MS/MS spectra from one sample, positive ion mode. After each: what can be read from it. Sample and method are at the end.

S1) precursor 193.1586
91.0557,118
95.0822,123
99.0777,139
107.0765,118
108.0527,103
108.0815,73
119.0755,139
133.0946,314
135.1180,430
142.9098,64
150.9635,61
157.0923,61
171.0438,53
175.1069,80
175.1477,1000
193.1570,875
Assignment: Ion formula C13H21O+; adduct and structure open. Estimated probability 0.93. Observed at 234 s.
Peaks: m/z 193.1570 C13H21O+ precursor; m/z 175.1477 C13H19+ (H2O lost); m/z 135.1180 C10H15+ (C3H6O lost); m/z 91.0557 C7H7+
Structure candidates for C13H20O [M+H]+, most likely first: 2-cyclopropyladamantan-2-ol, OC1(C2CC2)C2CC3CC(C2)CC1C3: 0.12; Vitispirane, C=C1C=CCC(C)(C)C12CCC(C)O2: 0.09; C=C1CCC2(CCC3CCCCC32)O1: 0.07; not listed: 0.72

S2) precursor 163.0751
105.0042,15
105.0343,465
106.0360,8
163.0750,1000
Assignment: Ion formula C10H11O2+; adduct and structure open. Estimated probability 1.00. Observed at 244 s.
Peaks: m/z 163.0750 C10H11O2+ precursor; m/z 105.0343 C7H5O+ (C3H6O lost)
Structure candidates, most likely first: Allyl benzoate, C=CCOC(=O)c1ccccc1 as [M+H]+: 0.38; Benzoylacetone, CC(=O)CC(=O)c1ccccc1 as [M+H]+: 0.11; 3-hydroxypropyl benzoate, O=C(OCCCO)c1ccccc1 as [M+H-H2O]+: 0.06; not listed: 0.45

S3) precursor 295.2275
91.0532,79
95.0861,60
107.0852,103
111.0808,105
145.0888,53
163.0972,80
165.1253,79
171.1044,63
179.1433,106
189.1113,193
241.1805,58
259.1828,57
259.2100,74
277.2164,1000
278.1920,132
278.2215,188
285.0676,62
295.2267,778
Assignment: Ion formula C18H31O3+; adduct and structure open. Estimated probability 0.94. Observed at 248 s.
Peaks: m/z 295.2267 C18H31O3+ precursor; m/z 277.2164 C18H29O2+ (H2O lost); m/z 241.1805 C14H25O3+ (C4H6 lost); m/z 179.1433 C12H19O+; m/z 111.0808 C7H11O+; m/z 107.0852 C8H11+; m/z 95.0861 C7H11+; m/z 91.0532 C7H7+

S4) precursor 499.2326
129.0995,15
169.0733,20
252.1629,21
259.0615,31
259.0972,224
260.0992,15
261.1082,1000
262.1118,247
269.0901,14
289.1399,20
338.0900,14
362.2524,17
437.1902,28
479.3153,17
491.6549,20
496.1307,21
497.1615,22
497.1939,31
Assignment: Ion formula C26H36NaO8+; adduct and structure open. Estimated probability 0.94. Observed at 251 s.
Peaks: m/z 261.1082 C13H18NaO4+; m/z 259.0972 C15H15O4+

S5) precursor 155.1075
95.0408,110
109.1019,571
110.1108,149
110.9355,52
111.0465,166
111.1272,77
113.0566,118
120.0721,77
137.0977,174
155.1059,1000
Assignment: C9H15O2+; most likely C9H14O2 as [M+H]+. No structure assigned. Estimated probability 0.95. Observed at 260 s.
Peaks: m/z 155.1059 C9H15O2+ precursor; m/z 137.0977 C9H13O+ (H2O lost); m/z 109.1019 C8H13+ (CH2O2 lost)

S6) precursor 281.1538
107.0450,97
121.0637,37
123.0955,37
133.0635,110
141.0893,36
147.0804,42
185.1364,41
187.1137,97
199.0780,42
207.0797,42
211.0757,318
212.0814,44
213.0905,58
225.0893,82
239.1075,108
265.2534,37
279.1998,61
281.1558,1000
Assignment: Ion formula probably C19H21O2+. Estimated probability 0.87. Observed at 272 s.
Peaks: m/z 281.1558 C19H21O2+ precursor; m/z 239.1075 C16H15O2+ (C3H6 lost); m/z 225.0893 C15H13O2+ (C4H8 lost); m/z 213.0905 C14H13O2+ (C5H8 lost); m/z 211.0757 C14H11O2+ (C5H10 lost); m/z 207.0797 C15H11O+ (C4H10O lost); m/z 187.1137 C13H15O+ (C6H6O lost); m/z 147.0804 C10H11O+; m/z 141.0893 C8H13O2+; m/z 133.0635 C9H9O+; m/z 121.0637 C8H9O+

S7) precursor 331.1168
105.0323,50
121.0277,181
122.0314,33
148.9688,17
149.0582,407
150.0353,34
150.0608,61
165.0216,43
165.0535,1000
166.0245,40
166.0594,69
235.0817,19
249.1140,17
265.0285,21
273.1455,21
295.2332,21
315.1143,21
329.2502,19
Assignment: C18H19O6+; most likely C18H18O6 as [M+H]+. No structure assigned. Estimated probability 0.93. Observed at 277 s.
Peaks: m/z 165.0535 C9H9O3+; m/z 149.0582 C9H9O2+; m/z 121.0277 C7H5O2+; m/z 105.0323 C7H5O+
Structure candidates for C18H18O6 [M+H]+, most likely first: O=C(OCCOCCOC(=O)c1ccc(O)cc1)c1ccccc1 (in silico): 0.15; O=C(OCCOCCOC(=O)c1ccccc1O)c1ccccc1 (in silico): 0.03; not listed: 0.82

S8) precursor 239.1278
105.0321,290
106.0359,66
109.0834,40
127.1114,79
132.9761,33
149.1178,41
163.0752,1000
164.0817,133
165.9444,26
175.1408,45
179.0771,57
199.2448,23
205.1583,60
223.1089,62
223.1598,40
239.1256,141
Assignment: C13H19O4+; most likely C13H18O4 as [M+H]+. No structure assigned. Class: Benzene and substituted derivatives. Estimated probability 0.97. Observed at 277 s.
Peaks: m/z 239.1256 C13H19O4+ precursor; m/z 163.0752 C10H11O2+ (C3H8O2 lost); m/z 127.1114 C8H15O+; m/z 105.0321 C7H5O+
Structure candidates for C13H18O4 [M+H]+, most likely first: 1-(2-hydroxypropoxy)propan-2-yl benzoate, CC(O)COCC(C)OC(=O)c1ccccc1: 0.30; 3-(3-hydroxypropoxy)propyl benzoate, O=C(OCCCOCCCO)c1ccccc1: 0.12; 2-(2-hydroxypropoxy)propyl benzoate, CC(O)COC(C)COC(=O)c1ccccc1: 0.06; 1-(1-hydroxypropan-2-yloxy)propan-2-yl benzoate, CC(CO)OCC(C)OC(=O)c1ccccc1: 0.06; 2-(1-hydroxypropan-2-yloxy)propyl benzoate, CC(CO)OC(C)COC(=O)c1ccccc1: 0.03; not listed: 0.43

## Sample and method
Sample origin: Homo sapiens
Instrument: maXis
Material: skin swab
Clinical group: deceased
Extract: 80% methanol
Method: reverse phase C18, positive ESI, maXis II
Treatment: decomposition of donor body outdoors
Dataset: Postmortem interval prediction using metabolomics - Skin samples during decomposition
